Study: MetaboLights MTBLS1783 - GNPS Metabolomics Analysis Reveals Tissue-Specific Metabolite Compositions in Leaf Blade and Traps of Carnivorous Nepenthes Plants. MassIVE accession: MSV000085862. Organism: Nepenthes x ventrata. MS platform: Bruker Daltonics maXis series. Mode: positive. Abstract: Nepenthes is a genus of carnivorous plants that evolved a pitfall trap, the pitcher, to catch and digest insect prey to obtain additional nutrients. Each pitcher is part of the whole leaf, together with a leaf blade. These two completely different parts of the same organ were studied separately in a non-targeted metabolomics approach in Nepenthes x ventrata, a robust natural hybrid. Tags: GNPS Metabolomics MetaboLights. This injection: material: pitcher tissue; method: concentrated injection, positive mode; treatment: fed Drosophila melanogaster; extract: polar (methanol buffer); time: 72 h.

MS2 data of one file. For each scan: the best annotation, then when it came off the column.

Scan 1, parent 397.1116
235.0597 = 100% = C12H11O5+, 151.0383 = 23% = C8H7O3+, 236.0640 = 21%, 190.0620 = 7%, 193.0495 = 6% = C10H9O4+, 217.0494 = 6% = C12H9O4+, 191.0707 = 5% = C11H11O3+, 192.0724 = 3%, 161.0594 = 3%, 237.0640 = 3%
Likely formula C18H20O10 ([M+H]+, ion C18H21O10+). tR 291 s.
Possible structures for C18H20O10 [M+H]+ (probability): Cc1cc(OC2OC(CO)C(O)C(O)C2O)cc2oc(CC(=O)O)cc(=O)c12 (in silico) (9%) | Cc1cc(O)cc2oc(CC(=O)OC3OC(CO)C(O)C(O)C3O)cc(=O)c12 (in silico) (3%) | something else (88%)

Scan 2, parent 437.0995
308.0591 = 100% = C14H14NO5S+, 291.0308 = 40% = C14H11O5S+, 245.0260 = 37% = C13H9O3S+, 219.0104 = 28% = C11H7O3S+, 84.0444 = 23% = C4H6NO+, 437.0963 = 23% = C19H21N2O8S+ precursor, 130.0500 = 19% = C5H8NO3+, 420.0731 = 18% = C19H18NO8S+, 262.0541 = 16% = C9H12NO8+, 216.0618 = 15% = C9H12O6+•, 204.0647 = 13% = C11H10NO3+, 374.0683 = 11% = C18H16NO6S+, 191.0151 = 10% = C10H7O2S+, 201.0526 = 10% = C4H13N2O5S+, 163.0208 = 10% = C9H7OS+, 292.0344 = 10%, 88.0378 = 9%, 309.0596 = 8%, 195.0260 = 8% = C13H7S+, 131.0487 = 7% = C9H7O+, 290.0454 = 6%, 228.0651 = 6% = C13H10NO3+
Likely formula C19H20N2O8S ([M+H]+, ion C19H21N2O8S+). tR 389 s.
Possible structures for C19H20N2O8S [M+H]+ (probability): CC1=C(SCC(NC(=O)CCC(N)C(=O)O)C(=O)O)C(=O)c2c(O)cccc2C1=O (in silico) (13%) | something else (87%)

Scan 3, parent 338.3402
338.3430 = 100% = C22H44NO+ precursor, 57.0701 = 76% = C4H9+, 81.0699 = 58% = C6H9+, 55.0548 = 52% = C4H7+, 111.1171 = 42% = C8H15+, 93.0691 = 39% = C7H9+, 71.0853 = 35% = C5H11+, 109.1007 = 34% = C8H13+, 321.3182 = 32%, 95.0863 = 29% = C7H11+, 142.1224 = 28% = C8H16NO+, 69.0706 = 28% = C5H9+, 135.1181 = 27%, 97.1003 = 24% = C7H13+, 100.0739 = 23%, 96.0861 = 20%, 57.0337 = 20% = C3H5O+, 139.1147 = 19%, 149.1320 = 19% = C11H17+, 83.0877 = 18%, 121.0981 = 17%, 181.1589 = 17% = C12H21O+
Ion formula C22H44NO+; adduct and structure open. tR 1448 s.

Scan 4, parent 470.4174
270.2427 = 100% = C16H32NO2+, 227.2025 = 17%, 288.2524 = 12% = C16H34NO3+, 88.0763 = 9% = C4H10NO+, 187.0402 = 8%, 111.1189 = 6%, 83.0883 = 6%, 155.0201 = 6%, 186.0826 = 6%, 226.2179 = 6%, 57.0755 = 5%, 470.4191 = 5% = C28H56NO4+ precursor, 239.1498 = 5%, 70.0647 = 5% = C4H8N+, 227.1662 = 5%, 261.1756 = 5%, 85.0270 = 4%, 228.2066 = 4%, 161.0308 = 4%, 284.1741 = 4%, 453.3363 = 4%, 106.0853 = 4%
Ion formula C28H56NO4+; adduct and structure open. tR 1558 s.
Possible structures for C28H55NO4 [M+H]+ (probability): 2-[dodecanoyl(2-hydroxyethyl)amino]ethyl dodecanoate, CCCCCCCCCCCC(=O)OCCN(CCO)C(=O)CCCCCCCCCCC (39%) | something else (61%)

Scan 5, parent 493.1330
331.0810 = 100% = C17H15O7+, 316.0576 = 87% = C16H12O7+•, 332.0836 = 32%, 317.0851 = 14% = C13H17O9+, 315.0469 = 14%, 194.1461 = 11%, 331.1540 = 11% = C19H23O5+, 317.0620 = 10%, 288.0665 = 9%, 316.0923 = 9%, 246.0318 = 9%, 257.0495 = 9% = C7H13O10+, 348.0687 = 8%, 244.0389 = 8%, 318.0574 = 8%, 245.0332 = 8%, 301.0718 = 8%, 84.0453 = 7%, 347.0648 = 6%, 289.0660 = 6%, 301.0361 = 6%, 333.0835 = 5%
Ion formula C23H25O12+; adduct and structure open. Class: Flavonoids. tR 532 s.

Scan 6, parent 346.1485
85.0282 = 100% = C4H5O2+, 121.0648 = 53% = C8H9O+, 145.0486 = 51% = C6H9O4+, 97.0273 = 35% = C5H5O2+, 127.0366 = 33%, 69.0324 = 18% = C4H5O+, 99.0437 = 16% = C5H7O2+, 102.9438 = 13%, 109.0279 = 12% = C6H5O2+, 91.0391 = 11% = C3H7O3+, 85.0688 = 11%, 166.0939 = 10%, 61.0277 = 10% = C2H5O2+, 55.0536 = 10% = C4H7+, 86.0314 = 9%, 128.0416 = 9%, 105.0479 = 9%, 167.0692 = 9% = C9H11O3+, 149.0627 = 8%, 346.1477 = 8% = C15H24NO8+ precursor, 184.0979 = 8%, 99.0044 = 7%
Likely formula C15H20O8 ([M+NH4]+, ion C15H24NO8+). tR 328 s.
Possible structures for C15H20O8 [M+NH4]+ (probability): 3-phenyllactyl-glucose, O=C(OC1OC(CO)C(O)C(O)C1O)C(O)Cc1ccccc1 (14%) | O=C(O)C(Cc1ccccc1)OC1OC(CO)C(O)C(O)C1O (in silico) (6%) | O=C(O)C(COC1OC(CO)C(O)C(O)C1O)c1ccccc1 (3%) | something else (77%)
